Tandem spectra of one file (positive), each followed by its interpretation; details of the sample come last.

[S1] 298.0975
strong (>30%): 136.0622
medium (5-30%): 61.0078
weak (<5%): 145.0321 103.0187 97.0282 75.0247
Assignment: 5'-methylthioadenosine, C11H15N5O3S, [M+H]+, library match (level 2). SMILES CSCC1OC(n2cnc3c(N)ncnc32)C(O)C1O. Belongs to Nucleosides, nucleotides, and analogues / 5-deoxyribonucleosides. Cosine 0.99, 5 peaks. RT = 86 s.
Peak formulas, by exact mass: m/z 97.0282 C5H5O2+ | m/z 136.0622 C5H6N5+ protonated adenine | m/z 145.0321 C6H9O2S+

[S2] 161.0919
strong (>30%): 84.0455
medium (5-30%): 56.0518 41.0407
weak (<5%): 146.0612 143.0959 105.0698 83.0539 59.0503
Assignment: Ion formula C6H13N2O3+; adduct and structure open. This ion alone may not settle the call. RT = 88 s.
Peak formulas, by exact mass: m/z 84.0455 C4H6NO+ loss of C2H7NO2

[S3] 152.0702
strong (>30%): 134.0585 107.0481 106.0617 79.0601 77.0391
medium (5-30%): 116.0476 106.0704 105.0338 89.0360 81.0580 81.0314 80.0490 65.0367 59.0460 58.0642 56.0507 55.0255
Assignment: C8H10NO2+; most likely C8H9NO2 as [M+H]+. No structure assigned. RT = 90 s.
Ranked candidates for C8H9NO2 [M+H]+: 22% 4-Hydroxyphenylacetamide, NC(=O)Cc1ccc(O)cc1 | 78% not listed
Peak formulas, by exact mass: m/z 56.0507 C3H6N+ loss of C5H4O2 | m/z 77.0391 C6H5+ loss of C2H5NO2 | m/z 80.0490 C5H6N+ loss of C3H4O2 | m/z 105.0338 C7H5O+ loss of CH5NO | m/z 107.0481 C7H7O+ loss of CH3NO | m/z 134.0585 C8H8NO+ loss of H2O

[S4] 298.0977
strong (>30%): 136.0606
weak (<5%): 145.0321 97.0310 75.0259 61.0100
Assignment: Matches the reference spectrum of 5'-methylthioadenosine. Formula C11H15N5O3S, ion [M+H]+, structure n1(C2OC(CSC)C(O)C2O)cnc2c(N)ncnc21. Belongs to Nucleosides, nucleotides, and analogues / 5-deoxyribonucleosides. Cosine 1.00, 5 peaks. RT = 90 s.
Peak formulas, by exact mass: m/z 61.0100 C2H5S+ | m/z 75.0259 C3H7S+ | m/z 136.0606 C5H6N5+ protonated adenine | m/z 145.0321 C6H9O2S+

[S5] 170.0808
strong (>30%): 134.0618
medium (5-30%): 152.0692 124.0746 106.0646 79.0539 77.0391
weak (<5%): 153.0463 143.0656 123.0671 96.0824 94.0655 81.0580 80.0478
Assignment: C8H11NO3, seen as [M+H]+. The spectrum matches pyridoxine, Cc1ncc(CO)c(CO)c1O (MSI level 2). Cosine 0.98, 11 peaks. RT = 91 s.
Peak formulas, by exact mass: m/z 77.0391 C6H5+ loss of C2H7NO3 | m/z 79.0539 C6H7+ loss of C2H5NO3 | m/z 94.0655 C6H8N+ loss of C2H4O3 | m/z 106.0646 C7H8N+ loss of CH2O2 + H2O | m/z 124.0746 C7H10NO+ loss of CH2O2 | m/z 152.0692 C8H10NO2+ loss of H2O

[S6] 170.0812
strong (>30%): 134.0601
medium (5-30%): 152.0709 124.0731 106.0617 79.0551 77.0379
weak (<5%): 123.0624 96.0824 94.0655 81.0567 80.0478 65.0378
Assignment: Putatively pyridoxine (C8H11NO3, [M+H]+): Cc1ncc(CO)c(CO)c1O. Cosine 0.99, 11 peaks. RT = 94 s.
Peak formulas, by exact mass: m/z 77.0379 C6H5+ loss of C2H7NO3 | m/z 79.0551 C6H7+ loss of C2H5NO3 | m/z 94.0655 C6H8N+ loss of C2H4O3 | m/z 134.0601 C8H8NO+ loss of 2 H2O | m/z 152.0709 C8H10NO2+ loss of H2O

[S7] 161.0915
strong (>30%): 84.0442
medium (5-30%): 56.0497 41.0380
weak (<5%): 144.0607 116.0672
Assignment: C6H13N2O3+; most likely C6H12N2O3 as [M+H]+. No structure assigned. RT = 94 s.
Ranked candidates for C6H12N2O3 [M+H]+: 12% Methyl 2,5-diamino-5-oxopentanoate, COC(=O)C(N)CCC(N)=O | 88% not listed
Peak formulas, by exact mass: m/z 41.0380 C3H5+ | m/z 56.0497 C3H6N+ | m/z 84.0442 C4H6NO+ loss of C2H7NO2

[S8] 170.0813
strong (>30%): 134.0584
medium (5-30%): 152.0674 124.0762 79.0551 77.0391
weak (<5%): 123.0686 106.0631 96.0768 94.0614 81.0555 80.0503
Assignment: Neutral formula C8H11NO3 ([M+H]+); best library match pyridoxine, SMILES n1cc(CO)c(CO)c(O)c1C. Belongs to Organoheterocyclic compounds > Pyridines and derivatives. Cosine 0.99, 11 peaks. RT = 96 s.
Peak formulas, by exact mass: m/z 77.0391 C6H5+ loss of C2H7NO3 | m/z 79.0551 C6H7+ loss of C2H5NO3 | m/z 80.0503 C5H6N+ loss of C3H6O3 | m/z 124.0762 C7H10NO+ loss of CH2O2 | m/z 134.0584 C8H8NO+ loss of 2 H2O

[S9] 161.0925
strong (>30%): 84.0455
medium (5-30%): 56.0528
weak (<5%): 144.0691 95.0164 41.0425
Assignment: C6H13N2O3+; most likely C6H12N2O3 as [M+H]+. No structure assigned. RT = 97 s.
Ranked candidates for C6H12N2O3 [M+H]+: 12% Methyl 2,5-diamino-5-oxopentanoate, COC(=O)C(N)CCC(N)=O | 88% not listed
Peak formulas, by exact mass: m/z 84.0455 C4H6NO+ loss of C2H7NO2

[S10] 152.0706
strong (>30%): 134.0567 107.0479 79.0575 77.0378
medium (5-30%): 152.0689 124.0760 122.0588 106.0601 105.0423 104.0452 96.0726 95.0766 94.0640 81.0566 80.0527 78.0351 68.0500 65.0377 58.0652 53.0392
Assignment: Ion formula C8H10NO2+; adduct and structure open. RT = 100 s.
Peak formulas, by exact mass: m/z 53.0392 C4H5+ loss of C4H5NO2 | m/z 65.0377 C5H5+ loss of C3H5NO2 | m/z 68.0500 C4H6N+ loss of C4H4O2 | m/z 77.0378 C6H5+ loss of C2H5NO2 | m/z 78.0351 C5H4N+ loss of C3H6O2 | m/z 94.0640 C6H8N+ loss of C2H2O2 | m/z 107.0479 C7H7O+ loss of CH3NO | m/z 122.0588 C7H8NO+ loss of CH2O | m/z 124.0760 C7H10NO+ loss of CO | m/z 152.0689 precursor

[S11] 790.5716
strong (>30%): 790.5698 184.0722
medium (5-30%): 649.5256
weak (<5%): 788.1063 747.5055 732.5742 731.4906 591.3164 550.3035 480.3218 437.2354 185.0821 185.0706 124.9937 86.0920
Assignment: [M+H]+ of PC O-38:7, C46H80NO7P (rule-based lipid annotation). RT = 100 s.
Peak formulas, by exact mass: m/z 184.0722 C5H15NO4P+ | m/z 790.5698 precursor

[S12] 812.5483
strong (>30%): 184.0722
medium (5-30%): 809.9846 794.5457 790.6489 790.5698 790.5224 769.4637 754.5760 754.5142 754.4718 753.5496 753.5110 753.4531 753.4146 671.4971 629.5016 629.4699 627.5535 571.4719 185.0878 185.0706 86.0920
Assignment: Ion formula C46H80NNaO7P+; adduct and structure open. Class: Glycerophospholipids. This ion alone may not settle the call. RT = 101 s.
Peak formulas, by exact mass: m/z 754.4718 C42H70NNaO7P+ loss of C4H10 | m/z 794.5457 C46H78NNaO6P+ loss of H2O

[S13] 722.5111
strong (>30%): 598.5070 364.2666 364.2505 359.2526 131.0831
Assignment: Ion formula C41H73NO7P+; adduct and structure open. Class: Glycerophospholipids. RT = 110 s.
Peak formulas, by exact mass: m/z 364.2505 C21H34NO4+

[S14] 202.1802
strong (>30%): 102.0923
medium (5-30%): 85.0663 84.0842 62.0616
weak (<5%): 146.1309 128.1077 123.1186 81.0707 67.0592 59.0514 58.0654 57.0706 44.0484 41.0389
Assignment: C11H23NO2, seen as [M+H]+. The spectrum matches 4-Hydroxy-1-(2-hydroxyethyl)-2,2,6,6-tetramethylpiperidine, CC1(C)CC(O)CC(C)(C)N1CCO (MSI level 2). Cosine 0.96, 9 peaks. RT = 111 s.
Peak formulas, by exact mass: m/z 44.0484 C2H6N+ | m/z 57.0706 C4H9+ | m/z 58.0654 C3H8N+ | m/z 81.0707 C6H9+ | m/z 102.0923 C5H12NO+

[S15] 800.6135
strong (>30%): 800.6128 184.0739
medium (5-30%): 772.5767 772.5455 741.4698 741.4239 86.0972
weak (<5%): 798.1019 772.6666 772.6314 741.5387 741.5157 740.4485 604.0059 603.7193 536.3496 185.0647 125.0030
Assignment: Tentative composition C45H87NO8P+. RT = 117 s.
Peak formulas, by exact mass: m/z 86.0972 C5H12N+ | m/z 800.6128 precursor

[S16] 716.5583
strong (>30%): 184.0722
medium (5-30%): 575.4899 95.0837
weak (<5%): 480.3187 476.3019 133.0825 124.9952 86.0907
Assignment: ether phosphatidylcholine; PC O-32:2; C40H78NO7P; [M+H]+. RT = 119 s.
Peak formulas, by exact mass: m/z 184.0722 C5H15NO4P+

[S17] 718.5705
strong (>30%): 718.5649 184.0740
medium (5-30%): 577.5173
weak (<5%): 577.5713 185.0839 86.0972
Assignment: Lipid: PC O-32:1 (C40H80NO7P, [M+H]+). RT = 122 s.
Peak formulas, by exact mass: m/z 577.5173 C37H69O4+

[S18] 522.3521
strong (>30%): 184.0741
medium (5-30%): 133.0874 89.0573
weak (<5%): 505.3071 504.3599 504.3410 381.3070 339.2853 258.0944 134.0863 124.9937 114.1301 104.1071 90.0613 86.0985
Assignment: Lipid: LPC 18:1 (C26H52NO7P, [M+H]+). The chain is known only by its carbons and double bonds. RT = 126 s.
Peak formulas, by exact mass: m/z 104.1071 C5H14NO+ | m/z 504.3410 C26H51NO6P+ loss of H2O

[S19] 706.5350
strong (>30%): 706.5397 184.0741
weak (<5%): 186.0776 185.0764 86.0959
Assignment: C38H77NO8P+; most likely C38H76NO8P as [M+H]+. No structure assigned. Class: Glycerophospholipids. RT = 126 s

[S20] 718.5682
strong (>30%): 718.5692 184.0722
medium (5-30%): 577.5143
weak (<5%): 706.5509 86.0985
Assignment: C40H81NO7P+; most likely C40H80NO7P as [M+H]+. No structure assigned. Class: Glycerophospholipids. RT = 126 s.
Peak formulas, by exact mass: m/z 184.0722 C5H15NO4P+ | m/z 718.5692 precursor

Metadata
Source: Homo sapiens
Mass spectrometer: ABI Sciex 6600 TripleTOF
Study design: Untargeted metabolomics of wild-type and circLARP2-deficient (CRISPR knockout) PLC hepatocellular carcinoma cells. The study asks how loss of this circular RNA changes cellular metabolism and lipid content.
Material: Cultured cells
Strain: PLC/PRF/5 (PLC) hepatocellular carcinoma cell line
Genotype: wild type
This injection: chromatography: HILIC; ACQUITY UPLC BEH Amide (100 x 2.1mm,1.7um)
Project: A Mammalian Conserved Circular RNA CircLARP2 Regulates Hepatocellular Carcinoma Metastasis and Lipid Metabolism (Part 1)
